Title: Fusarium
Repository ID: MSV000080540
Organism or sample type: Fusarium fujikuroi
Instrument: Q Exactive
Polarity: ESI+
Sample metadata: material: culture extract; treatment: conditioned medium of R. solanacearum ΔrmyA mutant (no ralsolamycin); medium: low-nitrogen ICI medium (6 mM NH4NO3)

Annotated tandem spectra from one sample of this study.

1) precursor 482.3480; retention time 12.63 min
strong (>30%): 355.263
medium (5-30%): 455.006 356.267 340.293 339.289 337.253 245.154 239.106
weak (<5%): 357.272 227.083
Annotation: Likely formula C27H44O6 ([M+NH4]+, ion C27H48NO6+). Class: Steroids and steroid derivatives.
Peak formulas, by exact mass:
- 239.106: C16H15O2+
- 245.154: C16H21O2+
- 337.253: C24H33O+ (C3H15NO5 lost)
- 339.289: C21H39O3+ (C6H9NO3 lost)
- 355.263: C24H35O2+ (C3H13NO4 lost)
Candidates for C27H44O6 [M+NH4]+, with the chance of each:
- CCC(=O)OC1CCC2(C)C(C1)CC(O)C1C2CC(O)C2(C)C(C(C)CCC(=O)O)CCC12 (in silico) (15%)
- CC(CCC(=O)O)C1CCC2C3C(O)CC4CC(OCC5CO5)CCC4(C)C3CC(O)C12C (4%)
- none of these (81%)

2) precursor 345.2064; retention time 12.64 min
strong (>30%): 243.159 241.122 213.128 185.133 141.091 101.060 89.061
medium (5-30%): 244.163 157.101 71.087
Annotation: The ion is C21H29O4+.
Peak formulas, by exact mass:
- 71.087: C5H11+
- 101.060: C5H9O2+
- 141.091: C8H13O2+
- 157.101: C12H13+ (C9H16O4 lost)
- 185.133: C14H17+ (C7H12O4 lost)
- 213.128: C15H17O+ (C6H12O3 lost)
- 241.122: C16H17O2+ (C5H12O2 lost)
- 243.159: C13H23O4+ (C8H6 lost)

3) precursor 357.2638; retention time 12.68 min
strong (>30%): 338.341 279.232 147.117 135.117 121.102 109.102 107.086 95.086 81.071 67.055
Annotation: The ion is C20H37O5+.
Peak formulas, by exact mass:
- 67.055: C5H7+
- 81.071: C6H9+
- 95.086: C7H11+
- 107.086: C8H11+
- 109.102: C8H13+
- 121.102: C9H13+
- 135.117: C10H15+
- 147.117: C11H15+
- 279.232: C18H31O2+ (C2H6O3 lost)

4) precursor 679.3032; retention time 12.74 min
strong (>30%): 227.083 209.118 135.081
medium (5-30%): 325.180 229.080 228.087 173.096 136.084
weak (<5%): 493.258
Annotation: Likely formula C39H47ClO8 ([M+H]+, ion C39H48ClO8+). Class: Benzene and substituted derivatives.
Peak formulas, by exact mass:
- 135.081: C9H11O+
- 173.096: C12H13O+
- 209.118: C12H17O3+
- 227.083: C12H16ClO2+
Candidates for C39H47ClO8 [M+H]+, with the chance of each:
- CC(C)(c1ccc(OCC(O)CO)cc1)c1ccc(OCC(O)COc2ccc(C(C)(C)c3ccc(OCC(O)CCl)cc3)cc2)cc1 (in silico) (22%)
- none of these (78%)

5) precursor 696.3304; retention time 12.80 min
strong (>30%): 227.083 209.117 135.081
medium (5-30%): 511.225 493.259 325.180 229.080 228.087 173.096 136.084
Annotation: Likely formula C39H47ClO8 ([M+NH4]+, ion C39H51ClNO8+). Class: Benzene and substituted derivatives.
Peak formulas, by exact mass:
- 135.081: C9H11O+
- 173.096: C12H13O+
- 209.117: C12H17O3+
- 227.083: C12H16ClO2+
- 511.225: C30H36ClO5+ (C9H15NO3 lost)
Candidates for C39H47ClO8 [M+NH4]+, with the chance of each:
- CC(C)(c1ccc(OCC(O)CO)cc1)c1ccc(OCC(O)COc2ccc(C(C)(C)c3ccc(OCC(O)CCl)cc3)cc2)cc1 (in silico) (21%)
- none of these (79%)

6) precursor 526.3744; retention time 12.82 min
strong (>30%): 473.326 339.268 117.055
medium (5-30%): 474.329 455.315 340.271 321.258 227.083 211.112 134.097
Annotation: Likely formula C29H48O7 ([M+NH4]+, ion C29H52NO7+). Class: Steroids and steroid derivatives.
Peak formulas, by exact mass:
- 117.055: C5H9O3+
- 211.112: C15H15O+
- 455.315: C29H43O4+ (H9NO3 lost)
- 473.326: C29H45O5+ (2 H2O + NH3 lost)

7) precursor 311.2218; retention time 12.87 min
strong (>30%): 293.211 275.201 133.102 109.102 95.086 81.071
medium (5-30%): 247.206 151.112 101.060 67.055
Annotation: The ion is C18H31O4+.
Peak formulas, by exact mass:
- 67.055: C5H7+
- 81.071: C6H9+
- 95.086: C7H11+
- 101.060: C5H9O2+
- 109.102: C8H13+
- 133.102: C10H13+ (C8H18O4 lost)
- 151.112: C10H15O+ (C8H16O3 lost)
- 247.206: C17H27O+ (CH2O2 + H2O lost)
- 275.201: C18H27O2+ (2 H2O lost)
- 293.211: C18H29O3+ (H2O lost)

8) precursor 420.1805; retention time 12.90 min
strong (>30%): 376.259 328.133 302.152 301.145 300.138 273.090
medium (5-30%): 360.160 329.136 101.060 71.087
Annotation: Likely formula C25H25NO5 ([M+H]+, ion C25H26NO5+).
Peak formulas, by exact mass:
- 71.087: C5H11+
- 101.060: C5H9O2+
- 300.138: C21H18NO+ (C4H8O4 lost)
- 301.145: C18H21O4+ (C7H5NO lost)
- 302.152: C18H22O4+•
- 328.133: C22H18NO2+ (C3H8O3 lost)
- 360.160: C23H22NO3+ (C2H4O2 lost)

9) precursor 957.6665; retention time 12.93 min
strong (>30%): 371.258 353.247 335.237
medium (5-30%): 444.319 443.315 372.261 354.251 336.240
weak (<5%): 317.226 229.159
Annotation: The ion is C56H93O12+. Class: Steroids and steroid derivatives.
Peak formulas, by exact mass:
- 229.159: C16H21O+
- 317.226: C24H29+
- 335.237: C24H31O+
- 353.247: C24H33O2+
- 371.258: C24H35O3+
- 443.315: C28H43O4+

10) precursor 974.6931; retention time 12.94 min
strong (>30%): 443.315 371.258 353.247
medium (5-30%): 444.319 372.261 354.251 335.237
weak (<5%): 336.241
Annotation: Likely formula C28H46O6 ([2M+NH4]+, ion C56H96NO12+). Another ion of the same compound would help confirm this.
Peak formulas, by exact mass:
- 335.237: C24H31O+
- 353.247: C24H33O2+
- 371.258: C24H35O3+
- 443.315: C28H43O4+

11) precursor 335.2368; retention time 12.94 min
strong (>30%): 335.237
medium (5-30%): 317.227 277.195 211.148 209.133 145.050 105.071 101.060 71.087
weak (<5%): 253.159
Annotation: Best ion formula, uncertain: C24H31O+. May be an in-source fragment.
Peak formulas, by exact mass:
- 71.087: C5H11+
- 105.071: C8H9+
- 209.133: C16H17+ (C8H14O lost)
- 211.148: C16H19+ (C8H12O lost)
- 253.159: C18H21O+ (C6H10 lost)
- 277.195: C21H25+ (C3H6O lost)
- 317.227: C24H29+ (H2O lost)
- 335.237: C24H31O+ precursor

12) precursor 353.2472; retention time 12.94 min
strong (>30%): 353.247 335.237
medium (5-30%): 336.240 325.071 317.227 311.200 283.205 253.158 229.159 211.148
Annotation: The ion is C24H33O2+. Co-elutes with 9, which gives this ion as a fragment: possibly formed in the source.
Peak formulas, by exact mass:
- 211.148: C16H19+ (C8H14O2 lost)
- 229.159: C16H21O+ (C8H12O lost)
- 317.227: C24H29+ (2 H2O lost)
- 335.237: C24H31O+ (H2O lost)
- 353.247: C24H33O2+ precursor

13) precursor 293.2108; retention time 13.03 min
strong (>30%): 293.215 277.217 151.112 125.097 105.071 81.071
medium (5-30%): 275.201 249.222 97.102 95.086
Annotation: The ion is C18H29O3+. Class: Fatty Acyls.
Peak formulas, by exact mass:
- 81.071: C6H9+
- 95.086: C7H11+ (C11H18O3 lost)
- 97.102: C7H13+ (C11H16O3 lost)
- 105.071: C8H9+ (C10H20O3 lost)
- 125.097: C8H13O+ (C10H16O2 lost)
- 151.112: C10H15O+ (C8H14O2 lost)
- 249.222: C17H29O+ (CO2 lost)
- 275.201: C18H27O2+ (H2O lost)
- 293.215: C18H29O3+ precursor

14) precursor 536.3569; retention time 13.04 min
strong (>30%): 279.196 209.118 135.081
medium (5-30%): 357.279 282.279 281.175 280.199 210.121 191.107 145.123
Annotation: Likely formula C30H46O7 ([M+NH4]+, ion C30H50NO7+). Class: Benzene and substituted derivatives.
Peak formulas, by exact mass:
- 135.081: C9H11O+
- 145.123: C8H17O2+
- 191.107: C12H15O2+
- 209.118: C12H17O3+
- 279.196: C17H27O3+
- 281.175: C16H25O4+
- 282.279: C18H36NO+
- 357.279: C24H37O2+ (C6H13NO5 lost)

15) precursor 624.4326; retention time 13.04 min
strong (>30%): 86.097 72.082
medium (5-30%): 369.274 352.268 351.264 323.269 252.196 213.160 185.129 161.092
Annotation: The ion is C32H58N5O7+. Another ion of the same compound would help confirm this.
Peak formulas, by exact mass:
- 72.082: C4H10N+
- 86.097: C5H12N+
- 161.092: C6H13N2O3+
- 185.129: C9H17N2O2+
- 213.160: C11H21N2O2+
- 323.269: C17H33N5O+•
- 369.274: C18H35N5O3+•

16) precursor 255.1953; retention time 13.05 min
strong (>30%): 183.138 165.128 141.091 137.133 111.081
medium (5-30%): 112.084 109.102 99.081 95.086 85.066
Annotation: The ion is C15H27O3+.
Peak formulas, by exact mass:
- 85.066: C5H9O+ (C10H18O2 lost)
- 95.086: C7H11+ (C8H16O3 lost)
- 99.081: C6H11O+ (C9H16O2 lost)
- 109.102: C8H13+ (C7H14O3 lost)
- 111.081: C7H11O+ (C8H16O2 lost)
- 137.133: C10H17+ (C5H10O3 lost)
- 141.091: C8H13O2+ (C7H14O lost)
- 165.128: C11H17O+ (C4H10O2 lost)
- 183.138: C11H19O2+ (C4H8O lost)

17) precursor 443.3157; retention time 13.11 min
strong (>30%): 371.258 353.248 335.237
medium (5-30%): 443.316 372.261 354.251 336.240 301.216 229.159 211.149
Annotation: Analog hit: 3alpha,6beta,7beta,12alpha-Tetrahydroxy-5beta-cholan-24-oic Acid | CC(CCC(=O)O)C1CCC2C3C(O)C(O)C4CC(O)CCC4(C)C3CC(O)C12C | [M+H-2H2O]+ | delta +54.0470 | +C4H6. That gives C28H43O4+. Treat the relationship as a lead only.
Peak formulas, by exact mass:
- 211.149: C16H19+
- 229.159: C16H21O+
- 301.216: C20H29O2+ (C8H14O2 lost)
- 353.248: C24H33O2+ (C4H10O2 lost)
- 371.258: C24H35O3+ (C4H8O lost)
- 443.316: C28H43O4+ precursor

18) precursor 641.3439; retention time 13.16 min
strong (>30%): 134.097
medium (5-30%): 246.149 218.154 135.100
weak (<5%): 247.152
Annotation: Unknown.

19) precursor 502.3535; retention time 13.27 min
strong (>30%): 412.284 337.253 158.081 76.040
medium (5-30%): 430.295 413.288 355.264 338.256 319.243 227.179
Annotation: The ion is C30H48NO5+.
Peak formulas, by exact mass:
- 76.040: C2H6NO2+
- 158.081: C7H12NO3+
- 227.179: C17H23+
- 337.253: C24H33O+ (C6H15NO4 lost)
- 355.264: C24H35O2+ (C6H13NO3 lost)
- 412.284: C26H38NO3+ (C4H10O2 lost)

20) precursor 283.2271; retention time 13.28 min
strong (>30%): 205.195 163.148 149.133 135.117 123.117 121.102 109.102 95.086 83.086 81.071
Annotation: The ion is C17H31O3+.
Peak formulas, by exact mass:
- 81.071: C6H9+
- 83.086: C6H11+
- 95.086: C7H11+ (C10H20O3 lost)
- 109.102: C8H13+ (C9H18O3 lost)
- 121.102: C9H13+ (C8H18O3 lost)
- 123.117: C9H15+ (C8H16O3 lost)
- 135.117: C10H15+ (C7H16O3 lost)
- 149.133: C11H17+ (C6H14O3 lost)
- 163.148: C12H19+ (C5H12O3 lost)
- 205.195: C15H25+ (C2H6O3 lost)

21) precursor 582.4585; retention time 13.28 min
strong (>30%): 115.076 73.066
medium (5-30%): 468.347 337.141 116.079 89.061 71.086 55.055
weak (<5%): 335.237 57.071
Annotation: Likely formula C30H60O9 ([M+NH4]+, ion C30H64NO9+).
Peak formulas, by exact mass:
- 55.055: C4H7+
- 57.071: C4H9+
- 71.086: C5H11+
- 73.066: C4H9O+
- 89.061: C4H9O2+
- 115.076: C6H11O2+

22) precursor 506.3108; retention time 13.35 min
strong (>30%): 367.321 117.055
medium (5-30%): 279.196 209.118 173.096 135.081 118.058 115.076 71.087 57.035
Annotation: Likely formula C28H40O7 ([M+NH4]+, ion C28H44NO7+).
Peak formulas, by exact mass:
- 57.035: C3H5O+
- 71.087: C5H11+
- 115.076: C6H11O2+
- 117.055: C5H9O3+
- 135.081: C9H11O+
- 173.096: C12H13O+
- 209.118: C12H17O3+
- 279.196: C17H27O3+

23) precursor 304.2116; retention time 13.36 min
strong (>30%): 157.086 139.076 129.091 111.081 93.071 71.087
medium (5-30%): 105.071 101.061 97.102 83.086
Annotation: Likely formula C15H26O5 ([M+NH4]+, ion C15H30NO5+).
Peak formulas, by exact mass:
- 71.087: C5H11+
- 83.086: C6H11+
- 93.071: C7H9+
- 97.102: C7H13+
- 101.061: C5H9O2+
- 105.071: C8H9+ (C7H21NO5 lost)
- 111.081: C7H11O+ (C8H19NO4 lost)
- 129.091: C7H13O2+ (C8H17NO3 lost)
- 139.076: C8H11O2+ (C7H19NO3 lost)
- 157.086: C8H13O3+ (C7H17NO2 lost)

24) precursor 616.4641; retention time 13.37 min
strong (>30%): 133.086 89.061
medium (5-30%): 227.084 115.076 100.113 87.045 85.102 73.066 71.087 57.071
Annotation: The ion is C30H66NO11+.
Peak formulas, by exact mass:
- 57.071: C4H9+
- 71.087: C5H11+
- 73.066: C4H9O+
- 85.102: C6H13+
- 87.045: C4H7O2+
- 89.061: C4H9O2+
- 115.076: C6H11O2+
- 133.086: C6H13O3+

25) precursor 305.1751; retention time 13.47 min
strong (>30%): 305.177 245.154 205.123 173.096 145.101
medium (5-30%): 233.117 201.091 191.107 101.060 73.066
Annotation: The ion is C18H25O4+.
Peak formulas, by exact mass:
- 73.066: C4H9O+
- 101.060: C5H9O2+
- 145.101: C11H13+ (C7H12O4 lost)
- 173.096: C12H13O+ (C6H12O3 lost)
- 191.107: C12H15O2+ (C6H10O2 lost)
- 201.091: C13H13O2+ (C5H12O2 lost)
- 205.123: C13H17O2+ (C5H8O2 lost)
- 233.117: C14H17O3+ (C4H8O lost)
- 245.154: C16H21O2+ (C2H4O2 lost)
- 305.177: C18H25O4+ precursor

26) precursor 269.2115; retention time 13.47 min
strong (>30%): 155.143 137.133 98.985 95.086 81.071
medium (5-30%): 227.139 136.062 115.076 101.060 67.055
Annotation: The ion is C16H29O3+.
Peak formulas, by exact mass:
- 67.055: C5H7+
- 81.071: C6H9+ (C10H20O3 lost)
- 95.086: C7H11+ (C9H18O3 lost)
- 101.060: C5H9O2+ (C11H20O lost)
- 115.076: C6H11O2+ (C10H18O lost)
- 137.133: C10H17+ (C6H12O3 lost)
- 155.143: C10H19O+ (C6H10O2 lost)

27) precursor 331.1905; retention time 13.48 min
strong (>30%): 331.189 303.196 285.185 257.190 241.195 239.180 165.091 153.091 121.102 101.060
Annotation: No annotation.

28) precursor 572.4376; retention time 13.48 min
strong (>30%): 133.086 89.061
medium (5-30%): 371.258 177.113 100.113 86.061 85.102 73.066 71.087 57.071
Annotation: Likely formula C28H58O10 ([M+NH4]+, ion C28H62NO10+). Class: Organooxygen compounds.
Peak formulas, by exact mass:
- 57.071: C4H9+
- 71.087: C5H11+
- 73.066: C4H9O+
- 85.102: C6H13+
- 89.061: C4H9O2+
- 133.086: C6H13O3+
- 177.113: C8H17O4+
Candidates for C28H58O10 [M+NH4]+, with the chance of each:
- CCCCCCCCCCOCCOCCOCCOCCOCCOCCOCCOCCOCCO (53%)
- CC(C)CCCCCCCOCCOCCOCCOCCOCCOCCOCCOCCOCCO (4%)
- none of these (43%)

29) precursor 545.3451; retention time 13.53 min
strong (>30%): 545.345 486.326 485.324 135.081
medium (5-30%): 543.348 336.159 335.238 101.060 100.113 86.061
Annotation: Likely formula C30H50O7 ([M+Na]+, ion C30H50NaO7+). Class: Steroids and steroid derivatives.
Peak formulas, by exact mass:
- 101.060: C5H9O2+
- 135.081: C9H11O+
- 485.324: C28H46NaO5+ (C2H4O2 lost)
- 545.345: C30H50NaO7+ precursor

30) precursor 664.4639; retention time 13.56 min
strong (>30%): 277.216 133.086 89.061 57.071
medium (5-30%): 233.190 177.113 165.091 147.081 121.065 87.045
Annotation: The ion is C34H66NO11+. Class: Benzene and substituted derivatives.
Peak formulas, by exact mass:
- 57.071: C4H9+
- 87.045: C4H7O2+
- 89.061: C4H9O2+
- 121.065: C8H9O+
- 133.086: C6H13O3+
- 147.081: C10H11O+
- 165.091: C10H13O2+
- 177.113: C8H17O4+
- 233.190: C16H25O+
- 277.216: C18H29O2+
